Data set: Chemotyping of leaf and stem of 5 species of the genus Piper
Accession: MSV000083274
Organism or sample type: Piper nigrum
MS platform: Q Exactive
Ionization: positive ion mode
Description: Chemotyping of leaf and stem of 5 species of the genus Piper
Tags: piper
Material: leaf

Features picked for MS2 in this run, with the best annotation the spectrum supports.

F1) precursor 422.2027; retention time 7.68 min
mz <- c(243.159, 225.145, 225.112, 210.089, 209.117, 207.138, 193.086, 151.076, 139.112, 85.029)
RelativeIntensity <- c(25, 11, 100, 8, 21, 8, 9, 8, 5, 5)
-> Ion C18H32NO10+, likely [M+NH4]+ of C18H28O10; structure open. Confidence 0.70.
Fragment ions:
- 85.029: C4H5O2+
- 139.112: C9H15O+
- 151.076: C9H11O2+
- 193.086: C11H13O3+
- 207.138: C13H19O2+
- 209.117: C12H17O3+
- 225.112: C12H17O4+ loss of C6H15NO6
- 243.159: C13H23O4+ loss of C5H9NO6

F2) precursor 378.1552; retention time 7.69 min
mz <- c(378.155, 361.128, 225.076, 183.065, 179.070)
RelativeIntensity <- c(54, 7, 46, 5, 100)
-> Formula only (level 4): C19H20O7, [M+NH4]+.
Fragment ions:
- 179.070: C10H11O3+ loss of C9H13NO4
- 183.065: C9H11O4+ loss of C10H13NO3
- 225.076: C11H13O5+ loss of C8H11NO2
- 378.155: C19H24NO7+ (precursor)

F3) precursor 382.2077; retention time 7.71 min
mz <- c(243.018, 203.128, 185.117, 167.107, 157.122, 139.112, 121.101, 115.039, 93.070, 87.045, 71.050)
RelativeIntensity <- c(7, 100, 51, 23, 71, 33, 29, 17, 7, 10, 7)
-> Ion C16H32NO9+, likely [M+NH4]+ of C16H28O9; structure open. Confidence 0.96.
Fragment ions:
- 71.050: C4H7O+
- 87.045: C4H7O2+
- 93.070: C7H9+
- 115.039: C5H7O3+
- 121.101: C9H13+
- 139.112: C9H15O+
- 157.122: C9H17O2+
- 167.107: C10H15O2+
- 185.117: C10H17O3+ loss of C6H15NO6
- 203.128: C10H19O4+ loss of C6H13NO5

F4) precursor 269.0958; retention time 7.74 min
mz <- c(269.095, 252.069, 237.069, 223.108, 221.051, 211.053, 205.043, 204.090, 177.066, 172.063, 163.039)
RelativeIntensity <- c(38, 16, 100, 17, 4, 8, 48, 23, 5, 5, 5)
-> Ion C12H17N2O3S+, likely [M+H]+ of C12H16N2O3S; structure open. Confidence 0.79.
Fragment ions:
- 163.039: C9H7O3+ loss of C3H10N2S
- 177.066: C9H9N2O2+ loss of C3H8OS
- 204.090: C11H12N2O2+•
- 205.043: C10H9N2OS+ loss of C2H8O2
- 211.053: C9H11N2O2S+ loss of C3H6O
- 223.108: C11H15N2O3+ loss of CH2S
- 237.069: C11H13N2O2S+ loss of CH4O
- 252.069: C12H14NO3S+ loss of NH3
- 269.095: C12H17N2O3S+ (precursor)

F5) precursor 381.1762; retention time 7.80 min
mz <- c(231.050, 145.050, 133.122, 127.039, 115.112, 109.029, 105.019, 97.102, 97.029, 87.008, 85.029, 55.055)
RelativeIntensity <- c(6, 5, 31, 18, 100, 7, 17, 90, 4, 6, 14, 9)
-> Ion C16H29O10+, likely [M+H]+ of C16H28O10; structure open. Class: Fatty Acyls. Confidence 0.98.
Fragment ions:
- 55.055: C4H7+
- 85.029: C4H5O2+
- 87.008: C3H3O3+
- 97.029: C5H5O2+
- 97.102: C7H13+
- 105.019: C3H5O4+
- 109.029: C6H5O2+
- 115.112: C7H15O+
- 127.039: C6H7O3+
- 133.122: C7H17O2+
- 145.050: C6H9O4+

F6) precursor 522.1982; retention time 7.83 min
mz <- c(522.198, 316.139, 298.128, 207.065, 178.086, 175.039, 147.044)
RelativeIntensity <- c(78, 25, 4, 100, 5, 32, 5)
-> Ion C25H32NO11+, likely [M+H]+ of C25H31NO11; structure open. Confidence 0.96.
Fragment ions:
- 147.044: C9H7O2+
- 175.039: C10H7O3+
- 178.086: C10H12NO2+
- 207.065: C11H11O4+
- 298.128: C14H20NO6+
- 316.139: C14H22NO7+
- 522.198: C25H32NO11+ (precursor)

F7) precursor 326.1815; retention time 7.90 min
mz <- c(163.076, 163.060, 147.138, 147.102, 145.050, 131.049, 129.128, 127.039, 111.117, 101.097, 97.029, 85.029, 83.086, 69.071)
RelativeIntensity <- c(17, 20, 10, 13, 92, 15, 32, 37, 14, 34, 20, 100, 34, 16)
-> Ion C13H28NO8+, likely [M+NH4]+ of C13H24O8; structure open. Class: Fatty Acyls. Confidence 0.96.
Fragment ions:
- 69.071: C5H9+
- 83.086: C6H11+
- 85.029: C4H5O2+
- 97.029: C5H5O2+
- 101.097: C6H13O+
- 111.117: C8H15+
- 127.039: C6H7O3+ loss of C7H21NO5
- 129.128: C8H17O+ loss of C5H11NO7
- 131.049: C9H7O+ loss of C4H21NO7
- 145.050: C6H9O4+ loss of C7H19NO4
- 147.102: C7H15O3+ loss of C6H13NO5
- 147.138: C8H19O2+ loss of C5H9NO6
- 163.060: C6H11O5+ loss of C7H17NO3
- 163.076: C10H11O2+ loss of C3H17NO6

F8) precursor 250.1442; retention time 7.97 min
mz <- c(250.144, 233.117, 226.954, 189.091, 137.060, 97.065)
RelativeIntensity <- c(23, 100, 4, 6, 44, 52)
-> Composition C14H20NO3+; not identified further. Confidence 0.99.
Fragment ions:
- 97.065: C6H9O+ loss of C8H11NO2
- 137.060: C8H9O2+ loss of C6H11NO
- 189.091: C12H13O2+ loss of C2H7NO
- 233.117: C14H17O3+ loss of NH3
- 250.144: C14H20NO3+ (precursor)

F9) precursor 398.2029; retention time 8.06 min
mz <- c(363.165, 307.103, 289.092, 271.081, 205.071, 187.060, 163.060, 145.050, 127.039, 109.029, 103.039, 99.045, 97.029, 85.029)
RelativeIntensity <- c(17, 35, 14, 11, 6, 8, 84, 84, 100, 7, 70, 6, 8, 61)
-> Ion C16H32NO10+, likely [M+NH4]+ of C16H28O10; structure open. Confidence 0.99.
Ranked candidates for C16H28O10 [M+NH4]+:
- CCC(C)OC1OC(COC(=O)CC(C)(O)CC(=O)O)C(O)C(O)C1O (in silico): 0.09
- CCCCOC1OC(COC(=O)CC(C)(O)CC(=O)O)C(O)C(O)C1O (in silico): 0.04
- CC(C)COC1OC(COC(=O)CC(C)(O)CC(=O)O)C(O)C(O)C1O (in silico): 0.03
- something else: 0.84
Fragment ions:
- 85.029: C4H5O2+
- 97.029: C5H5O2+
- 99.045: C5H7O2+
- 103.039: C4H7O3+
- 109.029: C6H5O2+
- 127.039: C6H7O3+
- 145.050: C6H9O4+
- 163.060: C6H11O5+
- 187.060: C8H11O5+
- 205.071: C8H13O6+ loss of C8H19NO4
- 363.165: C16H27O9+ loss of H2O + NH3

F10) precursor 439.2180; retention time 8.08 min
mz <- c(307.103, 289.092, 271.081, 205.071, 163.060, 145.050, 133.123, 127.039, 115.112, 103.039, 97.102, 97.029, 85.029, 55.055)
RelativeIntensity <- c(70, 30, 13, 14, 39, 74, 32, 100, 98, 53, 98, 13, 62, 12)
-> Composition C19H35O11+; not identified further. Confidence 0.98.
Fragment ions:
- 55.055: C4H7+
- 85.029: C4H5O2+
- 97.029: C5H5O2+
- 97.102: C7H13+
- 103.039: C4H7O3+
- 115.112: C7H15O+
- 127.039: C6H7O3+
- 133.123: C7H17O2+
- 145.050: C6H9O4+
- 163.060: C6H11O5+
- 205.071: C8H13O6+
- 307.103: C12H19O9+ loss of C7H16O2

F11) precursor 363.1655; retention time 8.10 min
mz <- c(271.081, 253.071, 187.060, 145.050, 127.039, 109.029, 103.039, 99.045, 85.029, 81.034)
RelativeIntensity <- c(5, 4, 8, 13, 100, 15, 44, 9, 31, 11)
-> Composition C16H27O9+; not identified further. Confidence 1.00. Possibly an in-source product of F9.
Fragment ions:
- 81.034: C5H5O+
- 85.029: C4H5O2+
- 99.045: C5H7O2+
- 103.039: C4H7O3+
- 109.029: C6H5O2+
- 127.039: C6H7O3+
- 145.050: C6H9O4+
- 187.060: C8H11O5+ loss of C8H16O4

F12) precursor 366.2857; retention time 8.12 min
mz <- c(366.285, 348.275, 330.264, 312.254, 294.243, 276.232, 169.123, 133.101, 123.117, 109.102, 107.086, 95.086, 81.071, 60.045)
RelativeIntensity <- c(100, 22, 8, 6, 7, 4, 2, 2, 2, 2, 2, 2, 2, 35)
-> Ion C18H40NO6+, likely [M+H]+ of C18H39NO6; structure open. Confidence 0.97.
Fragment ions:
- 60.045: C2H6NO+
- 81.071: C6H9+
- 95.086: C7H11+
- 107.086: C8H11+
- 109.102: C8H13+
- 123.117: C9H15+
- 133.101: C10H13+
- 169.123: C10H17O2+ loss of C8H23NO4
- 276.232: C18H30NO+ loss of H10O5
- 294.243: C18H32NO2+ loss of H8O4
- 312.254: C18H34NO3+ loss of 3 H2O
- 330.264: C18H36NO4+ loss of 2 H2O
- 348.275: C18H38NO5+ loss of H2O
- 366.285: C18H40NO6+ (precursor)

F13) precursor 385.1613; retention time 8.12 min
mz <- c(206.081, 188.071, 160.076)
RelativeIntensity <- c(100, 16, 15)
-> Ion C17H25N2O8+, likely [M+NH4]+ of C17H21NO8; structure open. Class: Indoles and derivatives. Confidence 0.98.
Ranked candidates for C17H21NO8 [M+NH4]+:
- O=C(O)C(Cc1c[nH]c2ccccc12)OC1OC(CO)C(O)C(O)C1O (in silico): 0.12
- something else: 0.88
Fragment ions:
- 160.076: C10H10NO+
- 188.071: C11H10NO2+ loss of C6H15NO6
- 206.081: C11H12NO3+ loss of C6H13NO5

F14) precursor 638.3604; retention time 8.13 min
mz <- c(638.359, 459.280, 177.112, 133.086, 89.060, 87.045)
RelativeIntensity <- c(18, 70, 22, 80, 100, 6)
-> Ion C26H56NO16+, likely [M+NH4]+ of C26H52O16; structure open. Class: Organooxygen compounds. Confidence 0.97.
Ranked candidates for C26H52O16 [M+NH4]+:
- OCCOCCOCCOCCOCCOCCOCCOCCOCCOCCOC1OC(CO)C(O)C(O)C1O (in silico): 0.18
- OCCOCCOCCOCCOCCOCCOCCOCCOCCOCCOCC1OC(O)C(O)C(O)C1O: 0.04
- something else: 0.78
Fragment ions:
- 87.045: C4H7O2+
- 89.060: C4H9O2+
- 133.086: C6H13O3+
- 177.112: C8H17O4+
- 459.280: C20H43O11+ loss of C6H13NO5
- 638.359: C26H56NO16+ (precursor)

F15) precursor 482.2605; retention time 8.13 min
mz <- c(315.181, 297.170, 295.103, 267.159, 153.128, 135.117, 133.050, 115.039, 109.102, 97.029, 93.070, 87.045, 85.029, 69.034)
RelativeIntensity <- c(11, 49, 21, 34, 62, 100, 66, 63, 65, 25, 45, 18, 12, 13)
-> Ion C21H40NO11+, likely [M+NH4]+ of C21H36O11; structure open. Confidence 0.95.
Fragment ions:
- 69.034: C4H5O+
- 85.029: C4H5O2+
- 87.045: C4H7O2+
- 93.070: C7H9+
- 97.029: C5H5O2+
- 109.102: C8H13+
- 115.039: C5H7O3+
- 133.050: C5H9O4+
- 135.117: C10H15+
- 153.128: C10H17O+
- 295.103: C11H19O9+ loss of C10H21NO2
- 315.181: C16H27O6+ loss of C5H13NO5

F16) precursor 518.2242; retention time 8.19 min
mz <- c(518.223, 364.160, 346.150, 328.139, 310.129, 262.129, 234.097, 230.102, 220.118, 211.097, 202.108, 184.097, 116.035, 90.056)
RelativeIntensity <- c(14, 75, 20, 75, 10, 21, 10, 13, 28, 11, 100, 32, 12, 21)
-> Composition C23H36NO12+; not identified further. Confidence 0.99.
Fragment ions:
- 90.056: C3H8NO2+
- 116.035: C4H6NO3+
- 184.097: C9H14NO3+
- 202.108: C9H16NO4+
- 211.097: C11H15O4+
- 220.118: C9H18NO5+
- 230.102: C10H16NO5+
- 234.097: C9H16NO6+
- 262.129: C11H20NO6+
- 310.129: C15H20NO6+
- 328.139: C15H22NO7+ loss of C8H14O5
- 346.150: C15H24NO8+ loss of C8H12O4
- 364.160: C15H26NO9+ loss of C8H10O3
- 518.223: C23H36NO12+ (precursor)

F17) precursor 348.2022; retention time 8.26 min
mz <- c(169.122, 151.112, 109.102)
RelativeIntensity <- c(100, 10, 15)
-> Ion C16H30NO7+, likely [M+NH4]+ of C16H26O7; structure open. Confidence 0.97.
Fragment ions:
- 109.102: C8H13+
- 151.112: C10H15O+ loss of C6H15NO6
- 169.122: C10H17O2+ loss of C6H13NO5

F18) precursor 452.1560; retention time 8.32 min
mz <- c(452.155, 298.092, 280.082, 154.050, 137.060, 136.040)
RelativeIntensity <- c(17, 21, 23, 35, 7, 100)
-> Composition C21H26NO10+; not identified further. Class: Organooxygen compounds. Confidence 0.97.
Fragment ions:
- 136.040: C7H6NO2+
- 137.060: C8H9O2+
- 154.050: C7H8NO3+
- 280.082: C13H14NO6+ loss of C8H12O4
- 298.092: C13H16NO7+ loss of C8H10O3
- 452.155: C21H26NO10+ (precursor)

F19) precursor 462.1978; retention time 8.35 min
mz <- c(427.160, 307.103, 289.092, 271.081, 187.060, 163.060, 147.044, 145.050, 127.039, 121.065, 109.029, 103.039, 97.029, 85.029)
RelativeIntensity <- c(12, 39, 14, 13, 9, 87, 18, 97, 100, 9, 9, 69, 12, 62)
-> Ion C20H32NO11+, likely [M+NH4]+ of C20H28O11; structure open. Class: Saccharolipids. Confidence 0.99.
Ranked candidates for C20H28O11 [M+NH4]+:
- CC(O)(CC(=O)O)CC(=O)OCC1OC(OCCc2ccc(O)cc2)C(O)C(O)C1O (in silico): 0.19
- something else: 0.81
Fragment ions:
- 85.029: C4H5O2+
- 97.029: C5H5O2+
- 103.039: C4H7O3+
- 109.029: C6H5O2+
- 121.065: C8H9O+
- 127.039: C6H7O3+
- 145.050: C6H9O4+
- 147.044: C9H7O2+
- 163.060: C6H11O5+
- 187.060: C8H11O5+
- 271.081: C12H15O7+ loss of C8H17NO4
- 289.092: C12H17O8+ loss of C8H15NO3
- 307.103: C12H19O9+ loss of C8H13NO2
- 427.160: C20H27O10+ loss of H2O + NH3

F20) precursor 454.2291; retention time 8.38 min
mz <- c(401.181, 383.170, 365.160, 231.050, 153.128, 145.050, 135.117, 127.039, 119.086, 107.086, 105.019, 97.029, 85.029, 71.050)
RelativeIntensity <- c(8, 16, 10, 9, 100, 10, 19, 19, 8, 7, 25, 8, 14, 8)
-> Ion C19H36NO11+, likely [M+NH4]+ of C19H32O11; structure open. Confidence 0.92.
Fragment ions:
- 71.050: C4H7O+
- 85.029: C4H5O2+
- 97.029: C5H5O2+
- 105.019: C3H5O4+
- 107.086: C8H11+
- 119.086: C9H11+
- 127.039: C6H7O3+
- 135.117: C10H15+
- 145.050: C6H9O4+
- 153.128: C10H17O+
- 231.050: C9H11O7+
- 365.160: C19H25O7+ loss of H11NO4
- 383.170: C19H27O8+ loss of H9NO3
- 401.181: C19H29O9+ loss of 2 H2O + NH3

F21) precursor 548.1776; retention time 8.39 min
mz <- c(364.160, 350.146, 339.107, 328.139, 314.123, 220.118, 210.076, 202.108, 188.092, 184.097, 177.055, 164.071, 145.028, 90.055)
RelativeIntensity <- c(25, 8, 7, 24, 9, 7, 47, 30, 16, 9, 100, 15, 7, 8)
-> Tentative composition C26H30NO12+. Confidence 0.83.
Fragment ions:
- 90.055: C3H8NO2+
- 145.028: C9H5O2+
- 164.071: C9H10NO2+
- 177.055: C10H9O3+
- 184.097: C9H14NO3+
- 188.092: C8H14NO4+
- 202.108: C9H16NO4+
- 210.076: C10H12NO4+
- 220.118: C9H18NO5+
- 314.123: C14H20NO7+
- 328.139: C15H22NO7+
- 339.107: C16H19O8+
- 350.146: C14H24NO9+ loss of C12H6O3

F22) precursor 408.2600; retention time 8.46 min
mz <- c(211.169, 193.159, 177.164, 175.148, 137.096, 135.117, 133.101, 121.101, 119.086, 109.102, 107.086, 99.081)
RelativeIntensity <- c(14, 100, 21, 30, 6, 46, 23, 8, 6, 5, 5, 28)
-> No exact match. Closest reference: a known compound, CC(=O)CCC1=C(C)C(OC2OC(CO)C(O)C(O)C2O)C(O)CC1(C)C ([M+NH4]+ 406.2435), shifted by +2.0157 (+H2). Formula C19H34O8, [M+NH4]+. The link is tentative.
Fragment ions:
- 99.081: C6H11O+
- 107.086: C8H11+
- 109.102: C8H13+
- 119.086: C9H11+
- 121.101: C9H13+
- 133.101: C10H13+
- 135.117: C10H15+
- 137.096: C9H13O+
- 175.148: C13H19+
- 193.159: C13H21O+
- 211.169: C13H23O2+ loss of C6H15NO6

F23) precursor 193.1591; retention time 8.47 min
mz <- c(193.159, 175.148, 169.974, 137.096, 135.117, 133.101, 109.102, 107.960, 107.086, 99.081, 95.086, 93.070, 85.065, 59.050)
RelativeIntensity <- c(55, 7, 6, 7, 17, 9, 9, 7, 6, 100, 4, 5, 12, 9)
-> Composition C13H21O+; not identified further. Confidence 1.00. Co-elutes with F22, which gives this ion as a fragment: possibly formed in the source.
Fragment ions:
- 59.050: C3H7O+ loss of C10H14
- 85.065: C5H9O+ loss of C8H12
- 93.070: C7H9+ loss of C6H12O
- 95.086: C7H11+ loss of C6H10O
- 99.081: C6H11O+ loss of C7H10
- 107.086: C8H11+ loss of C5H10O
- 109.102: C8H13+ loss of C5H8O
- 133.101: C10H13+ loss of C3H8O
- 135.117: C10H15+ loss of C3H6O
- 137.096: C9H13O+ loss of C4H8
- 175.148: C13H19+ loss of H2O
- 193.159: C13H21O+ (precursor)

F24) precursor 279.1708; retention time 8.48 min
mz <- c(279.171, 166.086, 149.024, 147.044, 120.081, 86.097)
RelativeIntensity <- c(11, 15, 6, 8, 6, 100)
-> H-Leu-Phe-OH, C15H22N2O3, [M+H]+, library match (level 2). SMILES CC(C)CC(N)C(=O)NC(Cc1ccccc1)C(=O)O Regioisomers cannot be ruled out by MS2. Compound class: Organic acids and derivatives / Carboxylic acids and derivatives.
Fragment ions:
- 86.097: C5H12N+ loss of C10H11NO3
- 120.081: C8H10N+ loss of C7H13NO3
- 149.024: C8H5O3+ loss of C7H18N2
- 166.086: C9H12NO2+ loss of C6H11NO
- 279.171: C15H23N2O3+ (precursor)

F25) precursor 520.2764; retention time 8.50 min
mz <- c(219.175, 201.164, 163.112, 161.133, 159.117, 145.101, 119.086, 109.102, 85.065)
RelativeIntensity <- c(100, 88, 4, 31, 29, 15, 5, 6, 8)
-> Ion C24H42NO11+, likely [M+NH4]+ of C24H38O11; structure open. Class: Prenol lipids. Confidence 0.98.
Fragment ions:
- 85.065: C5H9O+
- 109.102: C8H13+
- 119.086: C9H11+
- 145.101: C11H13+
- 159.117: C12H15+
- 161.133: C12H17+
- 163.112: C11H15O+
- 201.164: C15H21+
- 219.175: C15H23O+

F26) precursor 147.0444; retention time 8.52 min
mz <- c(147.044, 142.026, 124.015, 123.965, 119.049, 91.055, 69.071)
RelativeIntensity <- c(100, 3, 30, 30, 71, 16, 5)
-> Composition C9H7O2+; not identified further. Confidence 1.00.
Fragment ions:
- 91.055: C7H7+ loss of C2O2
- 119.049: C8H7O+ loss of CO
- 147.044: C9H7O2+ (precursor)

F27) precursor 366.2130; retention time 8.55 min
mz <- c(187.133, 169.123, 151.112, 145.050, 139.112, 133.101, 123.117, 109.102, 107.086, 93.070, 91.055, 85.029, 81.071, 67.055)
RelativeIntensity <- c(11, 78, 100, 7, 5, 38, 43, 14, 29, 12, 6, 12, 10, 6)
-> Level 3: related to the [M+NH4]+ ion of 2-(hydroxymethyl)-6-(6-hydroxy-6-methyl-3-propan-2-ylcyclohex-3-en-1-yl)oxyoxane-3,4,5-triol, CC(C)C1=CCC(C)(O)C(OC2OC(CO)C(O)C(O)C2O)C1, with +O (+15.9949 Da). That gives C16H28O8 ([M+NH4]+). The link is tentative.
Fragment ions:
- 67.055: C5H7+
- 81.071: C6H9+
- 85.029: C4H5O2+
- 91.055: C7H7+
- 93.070: C7H9+
- 107.086: C8H11+
- 109.102: C8H13+
- 145.050: C6H9O4+
- 151.112: C10H15O+
- 169.123: C10H17O2+ loss of C6H15NO6
- 187.133: C10H19O3+ loss of C6H13NO5

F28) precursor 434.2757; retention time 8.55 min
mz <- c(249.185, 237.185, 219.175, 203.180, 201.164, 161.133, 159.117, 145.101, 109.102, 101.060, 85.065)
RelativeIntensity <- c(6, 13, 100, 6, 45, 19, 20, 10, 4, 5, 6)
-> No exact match. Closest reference: Atractyloside A, CC(C)(OC1OC(CO)C(O)C(O)C1O)C1CCC(O)(CO)C2CC(=O)C(C)(O)C2C1 ([M+NH4]+ 466.2647), shifted by -31.9898 (-O2). Formula C21H36O8, [M+NH4]+. The scaffold is a hypothesis.
Fragment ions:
- 109.102: C8H13+
- 145.101: C11H13+
- 159.117: C12H15+
- 161.133: C12H17+
- 201.164: C15H21+
- 219.175: C15H23O+
- 237.185: C15H25O2+ loss of C6H15NO6

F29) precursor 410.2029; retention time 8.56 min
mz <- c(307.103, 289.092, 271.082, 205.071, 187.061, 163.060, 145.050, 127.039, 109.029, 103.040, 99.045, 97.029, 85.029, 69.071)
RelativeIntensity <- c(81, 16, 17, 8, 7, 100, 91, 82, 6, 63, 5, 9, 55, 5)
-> Ion C17H32NO10+, likely [M+NH4]+ of C17H28O10; structure open. Confidence 0.99.
Ranked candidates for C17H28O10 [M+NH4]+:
- C=C(C)CCOC1OC(COC(=O)CC(C)(O)CC(=O)O)C(O)C(O)C1O (in silico): 0.17
- something else: 0.83
Fragment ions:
- 69.071: C5H9+
- 85.029: C4H5O2+
- 97.029: C5H5O2+
- 99.045: C5H7O2+
- 103.040: C4H7O3+
- 109.029: C6H5O2+
- 127.039: C6H7O3+
- 145.050: C6H9O4+
- 163.060: C6H11O5+
- 187.061: C8H11O5+
- 205.071: C8H13O6+
- 307.103: C12H19O9+ loss of C5H13NO

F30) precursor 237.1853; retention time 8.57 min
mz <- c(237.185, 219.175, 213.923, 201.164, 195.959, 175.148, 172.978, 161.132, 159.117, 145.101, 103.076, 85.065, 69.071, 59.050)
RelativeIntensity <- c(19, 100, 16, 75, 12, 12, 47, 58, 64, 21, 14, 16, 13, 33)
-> Composition C15H25O2+; not identified further. Confidence 1.00.
Fragment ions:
- 59.050: C3H7O+ loss of C12H18O
- 69.071: C5H9+ loss of C10H16O2
- 85.065: C5H9O+ loss of C10H16O
- 103.076: C5H11O2+ loss of C10H14
- 159.117: C12H15+ loss of C3H10O2
- 161.132: C12H17+ loss of C3H8O2
- 175.148: C13H19+ loss of C2H6O2
- 201.164: C15H21+ loss of 2 H2O
- 219.175: C15H23O+ loss of H2O
- 237.185: C15H25O2+ (precursor)
